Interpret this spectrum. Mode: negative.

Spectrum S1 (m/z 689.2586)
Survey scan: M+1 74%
78.9590, 100% "CClO2-" / 96.9701, 38% "CH2ClO3-" / 172.0369, 12%
ID: Precursor ion composition C31H39ClFN8O7-; no structure assigned. Retention time: 246 s. Collision energy 40.

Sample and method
Species: Caenorhabditis elegans
Sample: treatment: heat shock; fraction: 4-4.5 min; method: negative mode; fractionation: fraction 4-4.5 min
Study: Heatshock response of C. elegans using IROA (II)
